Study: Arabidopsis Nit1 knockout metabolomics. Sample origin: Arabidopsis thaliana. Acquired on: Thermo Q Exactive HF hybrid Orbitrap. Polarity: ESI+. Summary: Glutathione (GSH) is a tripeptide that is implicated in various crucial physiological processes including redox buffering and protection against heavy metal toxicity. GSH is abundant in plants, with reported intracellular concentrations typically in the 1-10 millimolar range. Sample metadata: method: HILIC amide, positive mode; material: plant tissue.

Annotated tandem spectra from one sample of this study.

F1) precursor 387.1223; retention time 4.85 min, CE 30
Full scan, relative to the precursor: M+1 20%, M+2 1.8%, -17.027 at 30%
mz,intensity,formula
85.028,6,C4H5O2+
97.029,2,
127.039,2,
145.049,2,
146.060,100,C9H8NO+
161.096,1,
174.055,58,C10H8NO2+
192.065,2,
208.043,66,C10H10NO2S+ loss of C6H13NO5
352.087,4,
Result: C16H23N2O7S+; most likely C16H19NO7S as [M+NH4]+. No structure assigned.

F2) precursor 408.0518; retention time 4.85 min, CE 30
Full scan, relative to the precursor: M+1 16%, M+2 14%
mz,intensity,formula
102.009,1,
102.015,1,
211.133,1,
245.998,3,C10H9KNO2S+ loss of C6H10O5
408.052,100,C16H19KNO7S+ (precursor)
Result: C16H19KNO7S+; most likely C16H19NO7S as [M+K]+. No structure assigned. This ion alone may not settle the call.

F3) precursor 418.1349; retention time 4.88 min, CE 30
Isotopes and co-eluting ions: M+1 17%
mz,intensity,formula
167.070,100,C9H11O3+
179.070,3,
207.065,38,C11H11O4+
217.763,1,
253.071,33,C12H13O6+ loss of C5H11NO5
267.086,25,C13H15O6+ loss of C4H9NO5
418.130,1,C17H24NO11+ (precursor)
Result: C17H24NO11+; most likely C17H20O11 as [M+NH4]+. No structure assigned.

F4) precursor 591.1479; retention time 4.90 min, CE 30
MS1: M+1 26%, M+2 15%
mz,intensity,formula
150.950,1,
176.789,1,
374.308,1,
429.095,40,C20H22KO8+ loss of C6H10O5
429.158,2,
591.147,100,C26H32KO13+ (precursor)
Result: C26H32KO13+; most likely C26H32O13 as [M+K]+. No structure assigned. This ion alone may not settle the call.

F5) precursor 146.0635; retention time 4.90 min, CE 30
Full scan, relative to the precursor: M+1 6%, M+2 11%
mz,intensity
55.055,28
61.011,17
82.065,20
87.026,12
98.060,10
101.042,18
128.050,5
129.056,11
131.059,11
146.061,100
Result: Unassigned.

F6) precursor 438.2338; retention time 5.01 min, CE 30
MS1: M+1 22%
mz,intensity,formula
71.086,28,C5H11+
85.029,11,C4H5O2+
97.029,5,C5H5O2+
99.081,100,C6H11O+
105.018,7,C3H5O4+
109.028,4,
127.039,12,C6H7O3+
129.127,13,C8H17O+
145.050,6,C6H9O4+
173.154,64,C10H21O2+
Result: C19H36NO10+; most likely C19H32O10 as [M+NH4]+. No structure assigned.

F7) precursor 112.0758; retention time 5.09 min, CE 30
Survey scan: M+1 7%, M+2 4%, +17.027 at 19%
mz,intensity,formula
70.065,100,C4H8N+ loss of C2H2O
95.060,1,
112.076,2,C6H10NO+ (precursor)
Result: Composition C6H10NO+; not identified further.

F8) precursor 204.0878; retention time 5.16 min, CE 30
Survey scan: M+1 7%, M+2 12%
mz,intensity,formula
55.055,5,C4H7+ loss of C5H11NS2
58.065,7,C3H8N+ loss of C6H10S2
67.054,7,C5H7+ loss of C4H11NS2
79.054,41,C6H7+ loss of C3H11NS2
81.070,13,C6H9+ loss of C3H9NS2
82.065,12,C5H8N+ loss of C4H10S2
107.086,27,C8H11+ loss of CH7NS2
124.112,100,C8H14N+ loss of CH4S2
156.084,8,C8H14NS+ loss of CH4S
204.088,35,C9H18NS2+ (precursor)
Result: Ion C9H18NS2+; neutral C9H17NS2, RDBE 2; structure open.

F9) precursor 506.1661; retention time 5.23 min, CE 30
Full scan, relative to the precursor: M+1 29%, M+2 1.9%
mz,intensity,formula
137.060,6,C8H9O2+
201.055,14,C12H9O3+
233.060,4,
265.086,12,C17H13O3+
293.081,19,C18H13O4+
297.112,4,
305.081,8,
307.097,31,C19H15O4+ loss of C5H13NO7
325.107,100,C19H17O5+ loss of C5H11NO6
337.107,11,C20H17O5+ loss of C4H11NO6
Result: Composition C24H28NO11+; not identified further.

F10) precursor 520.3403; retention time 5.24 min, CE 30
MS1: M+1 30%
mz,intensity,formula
60.081,2,
86.097,8,C5H12N+
104.107,1,
125.000,4,
184.074,100,C5H15NO4P+
520.340,3,C26H51NO7P+ (precursor)
Result: C26H51NO7P+; most likely C26H50NO7P as [M+H]+. No structure assigned.

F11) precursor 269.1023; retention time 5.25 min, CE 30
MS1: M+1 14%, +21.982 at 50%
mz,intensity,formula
57.034,10,C3H5O+
75.044,7,C3H7O2+ loss of C10H10O4
145.029,22,C9H5O2+ loss of C4H12O4
163.039,3,
177.055,100,C10H9O3+ loss of C3H8O3
180.042,7,
195.065,18,C10H11O4+ loss of C3H6O2
215.070,2,
233.081,2,
251.092,3,
Result: Composition C13H17O6+; not identified further. Class: Cinnamic acids and derivatives.

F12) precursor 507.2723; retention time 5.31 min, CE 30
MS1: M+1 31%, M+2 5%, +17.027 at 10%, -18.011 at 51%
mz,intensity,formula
67.054,13,C5H7+
81.070,18,C6H9+
93.070,12,C7H9+
95.086,17,C7H11+
98.984,14,H4O4P+
107.086,10,C8H11+
109.101,9,C8H13+
155.010,15,C3H8O5P+
261.222,11,C18H29O+
335.258,100,C21H35O3+ loss of C3H9O6P
Result: Lipid LPG 18:3 (C24H43O9P, [M+H]+); chains and positions are not fixed.

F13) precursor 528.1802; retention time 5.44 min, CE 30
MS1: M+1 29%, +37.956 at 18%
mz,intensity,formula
130.065,15,C9H8N+
160.076,21,C10H10NO+
172.076,31,C11H10NO+
173.084,4,
199.087,5,C12H11N2O+
219.059,3,
231.060,6,C12H11N2OS+
249.069,100,
289.133,7,C19H17N2O+
366.129,3,
Result: C26H30N3O7S+; most likely C26H29N3O7S as [M+H]+. No structure assigned.

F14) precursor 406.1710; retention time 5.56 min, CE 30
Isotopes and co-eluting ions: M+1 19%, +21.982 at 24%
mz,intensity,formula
85.028,6,C4H5O2+
145.050,2,
167.070,100,C9H11O3+
177.055,12,C10H9O3+
180.086,3,
181.086,1,
209.081,55,C11H13O4+ loss of C6H15NO6
209.118,4,C12H17O3+ loss of C5H11NO7
227.091,91,C11H15O5+ loss of C6H13NO5
227.130,3,
Result: Composition C17H28NO10+; not identified further. Class: Organooxygen compounds.

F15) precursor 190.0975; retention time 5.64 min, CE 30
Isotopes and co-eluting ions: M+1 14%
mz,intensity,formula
72.081,2,
126.127,1,
132.044,1,
133.053,1,
144.138,4,
145.076,32,C9H9N2+ loss of CH3NO
146.060,3,
173.071,80,C10H9N2O+ loss of NH3
190.098,100,C10H12N3O+ (precursor)
Result: C10H12N3O+; most likely C10H11N3O as [M+H]+. No structure assigned.
Structure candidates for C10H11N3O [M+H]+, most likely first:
- 2-(5-hydroxy-1H-indol-3-yl)ethanimidamide, N=C(N)Cc1c[nH]c2ccc(O)cc12: 0.48
- NNC(=O)Cc1c[nH]c2ccccc12: 0.05
- not listed: 0.47

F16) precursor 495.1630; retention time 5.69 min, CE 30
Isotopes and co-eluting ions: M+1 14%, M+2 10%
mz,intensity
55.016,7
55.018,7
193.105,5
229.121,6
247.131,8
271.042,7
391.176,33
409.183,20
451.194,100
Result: No confident match or formula.

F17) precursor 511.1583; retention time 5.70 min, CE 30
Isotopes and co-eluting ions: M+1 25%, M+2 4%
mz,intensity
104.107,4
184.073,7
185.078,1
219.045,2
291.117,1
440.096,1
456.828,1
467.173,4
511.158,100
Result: Unassigned.

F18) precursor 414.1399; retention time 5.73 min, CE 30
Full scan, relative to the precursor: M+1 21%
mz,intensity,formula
56.050,7,C3H6N+
57.034,1,
74.060,100,C3H8NO+
74.096,1,
207.065,3,
214.117,2,
Result: Tentative composition C18H24NO10+.

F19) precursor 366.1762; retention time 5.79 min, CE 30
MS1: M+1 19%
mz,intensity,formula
69.034,17,C4H5O+
85.029,100,C4H5O2+
87.008,24,C3H3O3+
97.029,29,C5H5O2+
105.018,91,C3H5O4+
109.029,29,C6H5O2+
127.039,99,C6H7O3+
145.050,54,C6H9O4+
159.029,23,C6H7O5+
231.050,32,
Result: C15H28NO9+; most likely C15H24O9 as [M+NH4]+. No structure assigned.
Structure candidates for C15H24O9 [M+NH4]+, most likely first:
- CCC=CCCOC1OC(COC(=O)CC(=O)O)C(O)C(O)C1O: 0.43
- not listed: 0.57

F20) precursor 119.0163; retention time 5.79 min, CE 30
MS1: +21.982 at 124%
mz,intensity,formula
53.039,3,
55.018,100,C3H3O+ loss of CH4OS
55.055,73,C4H7+ loss of O2S
62.990,3,
65.006,15,CH5OS+ loss of C3H2O
91.021,3,
91.054,17,
96.053,3,
106.049,2,
119.016,9,C4H7O2S+ (precursor)
Result: Composition C4H7O2S+; not identified further.
Structure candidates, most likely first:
- 3-methylsulfinylpropanoic acid, C[S+]([O-])CCC(=O)O as [M+H-H2O]+: 0.22
- methylsulfanyl prop-2-enoate, C=CC(=O)OSC as [M+H]+: 0.06
- not listed: 0.72

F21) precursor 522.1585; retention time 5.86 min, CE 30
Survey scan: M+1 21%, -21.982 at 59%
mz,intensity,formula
131.052,4,
201.037,6,C6H10NaO6+
202.046,5,
213.025,7,C5H9O9+
289.089,5,C10H18NaO8+
345.079,100,C12H18NaO10+ loss of C10H11NO2
361.074,31,C12H18NaO11+ loss of C10H11NO
362.082,97,
492.147,31,C21H27NNaO11+ loss of CH2O
522.158,26,C22H29NNaO12+ (precursor)
Result: C22H29NNaO12+; most likely C22H29NO12 as [M+Na]+. No structure assigned.
Structure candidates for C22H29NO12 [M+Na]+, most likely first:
- COn1cc(CC2(O)C(=O)OC(C(CO)OC3OC(CO)C(O)C(O)C3O)C2O)c2ccccc21: 0.44
- COn1cc(CC2(O)C(=O)OC(C(O)COC3OC(CO)C(O)C(O)C3O)C2O)c2ccccc21 (in silico): 0.04
- not listed: 0.52

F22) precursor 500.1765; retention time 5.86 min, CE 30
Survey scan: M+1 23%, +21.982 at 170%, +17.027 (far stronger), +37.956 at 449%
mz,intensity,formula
85.028,12,C4H5O2+
130.065,100,C9H8N+
146.060,12,C9H8NO+
158.060,7,C10H8NO+
160.076,22,C10H10NO+
174.055,8,C10H8NO2+
306.097,8,C15H16NO6+ loss of C7H14O6
307.105,32,C15H17NO6+•
338.124,14,C16H20NO7+ loss of C6H10O5
469.159,10,
Result: Composition C22H30NO12+; not identified further.

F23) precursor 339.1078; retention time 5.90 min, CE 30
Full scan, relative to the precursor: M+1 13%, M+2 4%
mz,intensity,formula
149.060,5,C9H9O2+ loss of C7H10O6
163.039,9,C9H7O3+ loss of C7H12O5
167.071,6,C9H11O3+ loss of C7H8O5
175.039,26,C10H7O3+ loss of C6H12O5
177.055,21,C10H9O3+ loss of C6H10O5
205.050,6,C11H9O4+ loss of C5H10O4
207.065,100,C11H11O4+ loss of C5H8O4
223.061,21,C11H11O5+ loss of C5H8O3
261.076,12,C14H13O5+ loss of C2H6O3
321.097,22,C16H17O7+ loss of H2O
Result: Composition C16H19O8+; not identified further.

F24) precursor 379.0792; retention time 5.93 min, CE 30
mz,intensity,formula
57.930,22,
88.909,22,
172.985,100,C4H6KO5+
201.840,24,
217.044,29,
245.022,100,C11H10KO4+ loss of C5H10O4
351.377,23,
Result: C16H20KO8+; most likely C16H20O8 as [M+K]+. No structure assigned. Class: Cinnamic acids and derivatives. This ion alone may not settle the call.

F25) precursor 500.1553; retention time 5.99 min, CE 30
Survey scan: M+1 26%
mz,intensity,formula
130.065,2,
132.081,3,
160.076,100,C10H10NO+
264.102,1,
292.097,1,
324.122,2,
338.133,2,
Result: Level 4: C25H26NO10+.

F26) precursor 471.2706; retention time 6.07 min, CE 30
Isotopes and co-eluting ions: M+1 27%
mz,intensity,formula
84.045,19,C4H6NO+
86.060,97,C4H8NO+
116.107,21,C6H14NO+
130.050,62,C5H8NO3+
142.123,15,C8H16NO+
214.181,25,C12H24NO2+
226.144,21,C12H20NO3+
355.187,30,C17H27N2O6+ loss of C6H12O2
373.197,100,C17H29N2O7+ loss of C6H10O
471.270,18,C23H39N2O8+ (precursor)
Result: C23H39N2O8+; most likely C23H38N2O8 as [M+H]+. No structure assigned. Class: Carboxylic acids and derivatives.

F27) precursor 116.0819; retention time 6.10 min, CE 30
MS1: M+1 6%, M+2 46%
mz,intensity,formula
56.050,1,
57.034,5,C3H5O+ loss of CH5N3
60.056,11,
70.065,22,
72.056,13,
74.060,8,C3H8NO+ loss of CH2N2
98.071,76,C4H8N3+ loss of H2O
99.055,2,
116.082,100,C4H10N3O+ (precursor)
Result: C4H10N3O+; most likely C4H9N3O as [M+H]+. No structure assigned.
Structure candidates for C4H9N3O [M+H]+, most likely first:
- 2-amino-1,4,5,6-tetrahydropyrimidin-6-ol, NC1=NCCC(O)N1: 0.34
- 2-(3-oxopropyl)guanidine, NC(N)=NCCC=O: 0.04
- not listed: 0.62

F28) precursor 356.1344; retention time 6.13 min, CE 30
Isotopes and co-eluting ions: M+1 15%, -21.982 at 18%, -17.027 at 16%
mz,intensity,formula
85.028,1,
89.030,1,
117.057,2,
132.081,11,C9H10N+
148.076,13,C9H10NO+
160.076,7,C10H10NO+ loss of C6H12O7
176.071,35,C10H10NO2+ loss of C6H12O6
194.081,23,C10H12NO3+ loss of C6H10O5
338.120,1,
356.134,100,C16H22NO8+ (precursor)
Result: Tentative composition C16H22NO8+.

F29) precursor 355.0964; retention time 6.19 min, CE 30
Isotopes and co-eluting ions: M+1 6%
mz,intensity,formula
85.029,4,C4H5O2+
97.028,1,
127.039,1,
137.060,1,
193.043,100,C9H9N2OS+ loss of C6H10O5
201.055,1,
235.054,4,C11H11N2O2S+ loss of C4H8O4
305.080,2,
337.109,2,
355.097,3,C15H19N2O6S+ (precursor)
Result: C15H19N2O6S+; most likely C15H18N2O6S as [M+H]+. No structure assigned.

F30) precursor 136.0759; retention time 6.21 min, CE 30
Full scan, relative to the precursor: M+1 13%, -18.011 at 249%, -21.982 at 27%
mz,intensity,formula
91.054,100,C7H7+ loss of CH3NO
119.049,61,C8H7O+ loss of NH3
136.076,87,C8H10NO+ (precursor)
Result: Composition C8H10NO+; not identified further.

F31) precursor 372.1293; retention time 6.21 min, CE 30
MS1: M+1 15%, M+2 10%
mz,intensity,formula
85.028,4,C4H5O2+
100.987,3,
119.050,5,C8H7O+
147.047,14,
148.844,4,
175.038,26,C10H7O3+ loss of C6H15NO6
176.894,4,
207.066,100,C11H11O4+ loss of C5H11NO5
220.033,4,
314.181,5,
Result: Composition C16H22NO9+; not identified further.

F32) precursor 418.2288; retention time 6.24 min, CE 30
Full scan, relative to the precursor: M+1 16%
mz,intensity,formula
85.028,2,
89.060,47,C4H9O2+
107.070,1,
133.086,36,C6H13O3+
151.097,4,
177.112,6,C8H17O4+
195.123,3,
239.149,100,C10H23O6+ loss of C6H13NO5
Result: C16H36NO11+; most likely C16H32O11 as [M+NH4]+. No structure assigned. Class: Organooxygen compounds.
Structure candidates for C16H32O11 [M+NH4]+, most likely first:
- OCCOCCOCCOCCOCCOC1OC(CO)C(O)C(O)C1O (in silico): 0.20
- not listed: 0.80

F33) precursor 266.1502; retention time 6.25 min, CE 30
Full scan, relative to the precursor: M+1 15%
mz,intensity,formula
56.050,2,
70.065,60,C4H8N+ loss of C9H12N2O3
129.102,29,C6H13N2O+ loss of C7H7NO2
132.081,4,C9H10N+ loss of C4H10N2O3
150.055,1,
176.071,20,C10H10NO2+ loss of C3H10N2O
235.108,5,C12H15N2O3+ loss of CH5N
248.139,100,C13H18N3O2+ loss of H2O
249.124,7,C13H17N2O3+ loss of NH3
266.150,16,C13H20N3O3+ (precursor)
Result: Composition C13H20N3O3+; not identified further.

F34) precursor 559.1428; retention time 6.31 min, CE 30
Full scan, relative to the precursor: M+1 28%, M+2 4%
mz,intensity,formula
147.044,7,C9H7O2+
157.012,3,C4H6NaO5+
175.039,33,C10H7O3+
205.050,12,C11H9O4+
207.065,58,C11H11O4+
229.047,12,C11H10NaO4+
362.062,2,
425.121,58,C21H22NaO8+ loss of C4H6O5
443.131,12,C21H24NaO9+ loss of C4H4O4
559.143,100,C25H28NaO13+ (precursor)
Result: C25H28NaO13+; most likely C25H28O13 as [M+Na]+. No structure assigned.

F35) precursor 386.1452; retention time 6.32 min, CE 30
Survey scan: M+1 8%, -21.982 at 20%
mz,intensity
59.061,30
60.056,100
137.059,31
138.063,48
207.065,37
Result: Unassigned.

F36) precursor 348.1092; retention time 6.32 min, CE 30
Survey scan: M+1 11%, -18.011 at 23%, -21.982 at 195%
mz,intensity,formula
71.958,1,
84.972,4,CH2NaOS+
106.063,16,C5H9NNa+
127.019,6,C4H8NaOS+
168.046,5,C6H11NNaOS+ loss of C6H12O6
168.066,1,
170.061,39,
201.037,6,C6H10NaO6+ loss of C6H13NOS
284.111,10,C11H19NNaO6+ loss of CH4OS
348.109,100,C12H23NNaO7S+ (precursor)
Result: C12H23NNaO7S+; most likely C12H23NO7S as [M+Na]+. No structure assigned. This ion alone may not settle the call.

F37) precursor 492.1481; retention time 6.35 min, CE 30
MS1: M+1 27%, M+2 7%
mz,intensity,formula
123.031,1,C6H5NO2+•
289.091,2,C10H18NaO8+
330.096,1,C15H17NNaO6+ loss of C6H10O5
345.080,1,C12H18NaO10+ loss of C9H9NO
361.074,4,C12H18NaO11+ loss of C9H9N
492.148,100,C21H27NNaO11+ (precursor)
Result: C21H27NNaO11+; most likely C21H27NO11 as [M+Na]+. No structure assigned.
Structure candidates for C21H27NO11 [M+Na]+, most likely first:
- O=C1OC(C(CO)OC2OC(CO)C(O)C(O)C2O)C(O)C1(O)Cc1c[nH]c2ccccc12: 0.48
- not listed: 0.52

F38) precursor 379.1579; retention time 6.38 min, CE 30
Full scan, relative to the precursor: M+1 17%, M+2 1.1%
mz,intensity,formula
132.084,1,
217.105,5,C8H18NaO5+ loss of C6H10O5
379.158,100,C14H28NaO10+ (precursor)
Result: Composition C14H28NaO10+; not identified further.
